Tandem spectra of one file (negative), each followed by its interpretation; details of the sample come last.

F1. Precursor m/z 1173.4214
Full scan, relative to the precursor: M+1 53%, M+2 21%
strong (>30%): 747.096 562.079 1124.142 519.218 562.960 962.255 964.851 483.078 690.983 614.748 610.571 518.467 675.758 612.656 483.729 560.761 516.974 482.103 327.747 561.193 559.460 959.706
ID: No confident match or formula. Eluted at 3109 s. Collision energy 35.

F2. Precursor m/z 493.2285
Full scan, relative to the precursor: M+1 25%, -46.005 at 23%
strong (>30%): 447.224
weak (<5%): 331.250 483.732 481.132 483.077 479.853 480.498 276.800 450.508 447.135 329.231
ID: Composition C22H37O12-; not identified further. Eluted at 3142 s. Collision energy 35.
Peak assignments: 447.224: C21H35O10- (loss of CH2O2)

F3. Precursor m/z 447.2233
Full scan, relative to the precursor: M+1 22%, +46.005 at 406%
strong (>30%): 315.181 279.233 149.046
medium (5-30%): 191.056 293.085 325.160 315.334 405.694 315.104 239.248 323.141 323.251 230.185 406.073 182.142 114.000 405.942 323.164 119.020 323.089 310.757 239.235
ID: Composition C21H35O10-; not identified further. Eluted at 3178 s. Collision energy 35.
Peak assignments: 149.046: C5H9O5-; 191.056: C7H11O6-; 279.233: C18H31O2-; 315.181: C16H27O6-
Candidates for C21H36O10 [M-H]-, with the chance of each: 0.30 Linalyl beta-vicianoside, C=CC(C)(CCC=C(C)C)OC1OC(COC2OCC(O)C(O)C2O)C(O)C(O)C1O; 0.21 CC1(C)C2CCC1(C)C(OC1OC(COC3OCC(O)(CO)C3O)C(O)C(O)C1O)C2; 0.09 CC1(C)C2CCC(COC3OC(COC4OCC(O)(CO)C4O)C(O)C(O)C3O)C1C2; 0.04 CC1=CCC(C(C)(C)OC2OC(COC3OCC(O)(CO)C3O)C(O)C(O)C2O)CC1; 0.04 CC1=CCC(C(C)(C)OC2OC(COC3OC(CO)C(O)C3O)C(O)C(O)C2O)CC1; 0.32 none of these

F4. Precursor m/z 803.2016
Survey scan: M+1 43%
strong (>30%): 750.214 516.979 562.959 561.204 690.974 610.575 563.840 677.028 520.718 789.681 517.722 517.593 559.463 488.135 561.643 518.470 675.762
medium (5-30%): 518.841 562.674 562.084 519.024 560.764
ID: Not annotated. Eluted at 3232 s. Collision energy 35.

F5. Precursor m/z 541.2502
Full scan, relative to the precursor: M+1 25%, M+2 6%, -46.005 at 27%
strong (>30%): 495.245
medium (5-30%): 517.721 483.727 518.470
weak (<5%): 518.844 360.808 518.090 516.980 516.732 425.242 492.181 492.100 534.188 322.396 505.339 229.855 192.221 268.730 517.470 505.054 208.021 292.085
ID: Composition C23H41O14-; not identified further. Eluted at 3247 s. Collision energy 35.
Peak assignments: 495.245: C22H39O12- (loss of CH2O2)

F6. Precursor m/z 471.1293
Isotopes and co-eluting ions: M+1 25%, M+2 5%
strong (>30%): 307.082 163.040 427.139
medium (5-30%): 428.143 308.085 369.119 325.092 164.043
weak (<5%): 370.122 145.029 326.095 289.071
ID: Composition C24H23O10-; not identified further. Eluted at 3261 s. Collision energy 35.
Peak assignments: 163.040: C9H7O3-; 307.082: C15H15O7-; 325.092: C15H17O8-; 427.139: C23H23O8- (loss of CO2)

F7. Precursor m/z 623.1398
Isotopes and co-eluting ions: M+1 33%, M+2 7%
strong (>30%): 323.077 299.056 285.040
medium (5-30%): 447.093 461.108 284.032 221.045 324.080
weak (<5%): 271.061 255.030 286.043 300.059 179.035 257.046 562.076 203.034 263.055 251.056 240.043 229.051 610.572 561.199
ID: Composition C31H27O14-; not identified further. Likely class: Flavonoids. Eluted at 3264 s. Collision energy 35.
Peak assignments: 221.045: C11H9O5-; 271.061: C15H11O5-; 285.040: C15H9O6-; 299.056: C16H11O6-; 323.077: C15H15O8-; 447.093: C21H19O11-; 461.108: C22H21O11-

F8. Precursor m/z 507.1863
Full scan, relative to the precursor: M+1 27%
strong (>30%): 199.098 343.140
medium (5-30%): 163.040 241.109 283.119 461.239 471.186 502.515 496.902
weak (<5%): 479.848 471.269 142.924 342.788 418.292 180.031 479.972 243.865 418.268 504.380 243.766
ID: Composition C25H31O11-; not identified further. Eluted at 3267 s. Collision energy 35.
Peak assignments: 163.040: C9H7O3-; 199.098: C10H15O4-; 241.109: C12H17O5-; 283.119: C14H19O6-; 343.140: C16H23O8-

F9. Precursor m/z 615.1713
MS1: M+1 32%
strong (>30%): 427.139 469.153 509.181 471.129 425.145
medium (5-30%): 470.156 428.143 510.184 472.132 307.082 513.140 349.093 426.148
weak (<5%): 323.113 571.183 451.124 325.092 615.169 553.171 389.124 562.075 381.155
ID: Likely formula C30H32O14 ([M-H]-, ion C30H31O14-). Eluted at 3298 s. Collision energy 35.
Peak assignments: 307.082: C15H15O7-; 323.113: C16H19O7-; 349.093: C17H17O8-; 425.145: C20H25O10-; 427.139: C23H23O8-; 469.153: C25H25O9-; 471.129: C24H23O10-; 509.181: C28H29O9-; 513.140: C26H25O11-; 571.183: C29H31O12- (loss of CO2); 615.169: C30H31O14- (precursor)

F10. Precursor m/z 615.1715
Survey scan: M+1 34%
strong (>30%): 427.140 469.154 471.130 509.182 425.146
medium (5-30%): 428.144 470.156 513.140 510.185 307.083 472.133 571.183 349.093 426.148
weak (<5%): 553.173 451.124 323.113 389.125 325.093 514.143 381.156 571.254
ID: Likely formula C30H32O14 ([M-H]-, ion C30H31O14-). Eluted at 3322 s. Collision energy 35.
Peak assignments: 307.083: C15H15O7-; 349.093: C17H17O8-; 425.146: C20H25O10-; 427.140: C23H23O8-; 451.124: C21H23O11-; 471.130: C24H23O10-; 509.182: C28H29O9-; 513.140: C26H25O11-; 553.173: C29H29O11- (loss of CH2O3); 571.183: C29H31O12- (loss of CO2)

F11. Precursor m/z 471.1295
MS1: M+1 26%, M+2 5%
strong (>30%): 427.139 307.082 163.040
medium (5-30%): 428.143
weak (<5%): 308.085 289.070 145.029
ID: Composition C24H23O10-; not identified further. Eluted at 3329 s. Collision energy 35.
Peak assignments: 163.040: C9H7O3-; 307.082: C15H15O7-; 427.139: C23H23O8- (loss of CO2)

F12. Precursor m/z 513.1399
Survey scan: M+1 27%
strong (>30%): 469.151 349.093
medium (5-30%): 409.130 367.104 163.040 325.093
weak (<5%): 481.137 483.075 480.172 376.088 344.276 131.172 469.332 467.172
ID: Composition C26H25O11-; not identified further. Eluted at 3339 s. Collision energy 35.
Peak assignments: 163.040: C9H7O3-; 325.093: C15H17O8-; 349.093: C17H17O8-; 367.104: C17H19O9-; 409.130: C23H21O7-; 469.151: C25H25O9- (loss of CO2)

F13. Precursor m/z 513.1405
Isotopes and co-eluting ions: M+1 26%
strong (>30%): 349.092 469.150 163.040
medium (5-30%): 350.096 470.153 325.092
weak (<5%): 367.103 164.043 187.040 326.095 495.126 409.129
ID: Composition C26H25O11-; not identified further. Eluted at 3390 s. Collision energy 35.
Peak assignments: 163.040: C9H7O3-; 325.092: C15H17O8-; 349.092: C17H17O8-; 367.103: C17H19O9-; 469.150: C25H25O9- (loss of CO2)

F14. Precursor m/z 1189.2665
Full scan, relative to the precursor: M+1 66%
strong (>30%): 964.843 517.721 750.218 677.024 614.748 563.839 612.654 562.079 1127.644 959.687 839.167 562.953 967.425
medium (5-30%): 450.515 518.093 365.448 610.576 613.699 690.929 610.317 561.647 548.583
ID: Unknown. Eluted at 3444 s. Collision energy 35.

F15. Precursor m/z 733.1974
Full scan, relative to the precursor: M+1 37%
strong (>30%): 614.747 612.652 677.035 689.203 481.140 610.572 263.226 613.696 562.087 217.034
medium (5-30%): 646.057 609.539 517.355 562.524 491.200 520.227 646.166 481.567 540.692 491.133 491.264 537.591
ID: No confident match or formula. Eluted at 3496 s. Collision energy 35.

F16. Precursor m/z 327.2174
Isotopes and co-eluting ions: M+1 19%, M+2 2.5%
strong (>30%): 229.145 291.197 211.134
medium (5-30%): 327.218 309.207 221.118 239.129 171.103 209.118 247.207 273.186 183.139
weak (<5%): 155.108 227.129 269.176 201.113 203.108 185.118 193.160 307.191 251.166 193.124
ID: FA 18:2;O3, C18H32O5, [M-H]- (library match). Eluted at 3560 s. Collision energy 35.
Peak assignments: 155.108: C9H15O2-; 171.103: C9H15O3-; 183.139: C11H19O2-; 185.118: C10H17O3-; 193.124: C12H17O2-; 209.118: C12H17O3-; 211.134: C12H19O3-; 227.129: C12H19O4-; 229.145: C12H21O4- (loss of C6H10O); 239.129: C13H19O4- (loss of C5H12O); 247.207: C17H27O- (loss of CH4O4); 273.186: C18H25O2- (loss of 3 H2O); 291.197: C18H27O3- (loss of 2 H2O); 309.207: C18H29O4- (loss of H2O); 327.218: C18H31O5- (precursor)

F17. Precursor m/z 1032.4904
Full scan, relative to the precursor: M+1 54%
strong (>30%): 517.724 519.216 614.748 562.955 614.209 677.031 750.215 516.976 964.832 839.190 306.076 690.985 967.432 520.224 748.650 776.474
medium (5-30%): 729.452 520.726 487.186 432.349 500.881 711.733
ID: No annotation. Eluted at 3774 s. Collision energy 35.

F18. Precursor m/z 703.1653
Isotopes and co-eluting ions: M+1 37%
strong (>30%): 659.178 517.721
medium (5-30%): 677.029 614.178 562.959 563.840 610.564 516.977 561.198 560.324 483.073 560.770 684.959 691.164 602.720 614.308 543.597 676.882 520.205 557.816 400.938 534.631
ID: No confident match or formula. Eluted at 3886 s. Collision energy 35.

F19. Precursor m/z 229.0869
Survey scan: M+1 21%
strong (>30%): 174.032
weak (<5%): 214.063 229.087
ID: Likely formula C14H14O3 ([M-H]-, ion C14H13O3-). Eluted at 3963 s. Collision energy 35.
Peak assignments: 174.032: C10H6O3-•; 229.087: C14H13O3- (precursor)
Candidates for C14H14O3 [M-H]-, with the chance of each: 0.12 7-Hydroxy-3-prenylcoumarin, CC(C)=CCc1cc2ccc(O)cc2oc1=O; 0.11 Demethylsuberosin, CC(C)=CCc1cc2ccc(=O)oc2cc1O; 0.05 6-hydroxy-8-(3-methylbut-2-enyl)chromen-2-one, CC(C)=CCc1cc(O)cc2ccc(=O)oc12; 0.72 none of these

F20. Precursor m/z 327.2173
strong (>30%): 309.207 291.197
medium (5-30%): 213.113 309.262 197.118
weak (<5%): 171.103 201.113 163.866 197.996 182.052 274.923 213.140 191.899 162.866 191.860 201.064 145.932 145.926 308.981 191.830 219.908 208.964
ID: Likely formula C18H32O5 ([M-H]-, ion C18H31O5-). Eluted at 4025 s. Collision energy 35.
Peak assignments: 171.103: C9H15O3-; 197.118: C11H17O3-; 201.113: C10H17O4-; 213.113: C11H17O4-; 291.197: C18H27O3- (loss of 2 H2O); 309.207: C18H29O4- (loss of H2O)

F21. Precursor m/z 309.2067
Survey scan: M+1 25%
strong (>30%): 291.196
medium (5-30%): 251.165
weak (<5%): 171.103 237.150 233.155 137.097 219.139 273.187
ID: Likely formula C18H30O4 ([M-H]-, ion C18H29O4-). Eluted at 4040 s. Collision energy 35.
Peak assignments: 251.165: C15H23O3- (loss of C3H6O); 291.196: C18H27O3- (loss of H2O)

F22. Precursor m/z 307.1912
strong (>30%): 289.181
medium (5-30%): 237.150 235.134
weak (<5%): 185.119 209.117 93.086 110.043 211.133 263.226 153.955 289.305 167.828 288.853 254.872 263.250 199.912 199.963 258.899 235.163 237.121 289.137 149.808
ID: Likely formula C18H28O4 ([M-H]-, ion C18H27O4-). Eluted at 4165 s. Collision energy 35.
Peak assignments: 235.134: C14H19O3- (loss of C4H8O); 237.150: C14H21O3- (loss of C4H6O); 289.181: C18H25O3- (loss of H2O)
Candidates for C18H28O4 [M-H]-, with the chance of each: 0.06 CCCC(O)C=CC1C=CC(=O)C1CCCCCCC(=O)O (in silico); 0.06 16-B1-PhytoP (LMFA02030004), CCC(O)C=CC1=C(CCCCCCCC(=O)O)C(=O)CC1; 0.03 16-J1-PhytoP, CCC(O)C=CC1C(=O)C=CC1CCCCCCCC(=O)O; 0.85 none of these

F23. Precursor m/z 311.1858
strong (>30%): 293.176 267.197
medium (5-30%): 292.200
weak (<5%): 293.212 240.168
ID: Likely formula C17H28O5 ([M-H]-, ion C17H27O5-). Eluted at 4275 s. Collision energy 35.
Peak assignments: 267.197: C16H27O3- (loss of CO2); 293.176: C17H25O4- (loss of H2O)

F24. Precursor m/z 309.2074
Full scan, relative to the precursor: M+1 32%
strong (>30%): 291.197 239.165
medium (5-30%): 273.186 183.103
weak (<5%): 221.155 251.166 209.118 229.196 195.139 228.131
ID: Likely formula C18H30O4 ([M-H]-, ion C18H29O4-). Eluted at 4278 s. Collision energy 35.
Peak assignments: 183.103: C10H15O3-; 221.155: C14H21O2- (loss of C4H8O2); 239.165: C14H23O3- (loss of C4H6O); 273.186: C18H25O2- (loss of 2 H2O); 291.197: C18H27O3- (loss of H2O)
Candidates for C18H30O4 [M-H]-, with the chance of each: 0.28 CCC1OC2C(O)CC1C2C=CCCCCCCCC(=O)O; 0.72 none of these

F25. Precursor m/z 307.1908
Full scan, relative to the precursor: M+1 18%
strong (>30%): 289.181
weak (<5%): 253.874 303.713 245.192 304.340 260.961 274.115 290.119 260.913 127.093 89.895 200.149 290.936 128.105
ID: Composition C18H27O4-; not identified further. Eluted at 4330 s. Collision energy 35.
Peak assignments: 289.181: C18H25O3- (loss of H2O)

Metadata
Listed for the study as a whole: Petroselinum crispum, blank sample
MS platform: LTQ-FT (Thermo Fisher Scientific)
Sample: tissue: shoot; treatment: cultivation shelf grown; organism: Petroselinum crispum
Project: LC-MS analysis of parsley
Repository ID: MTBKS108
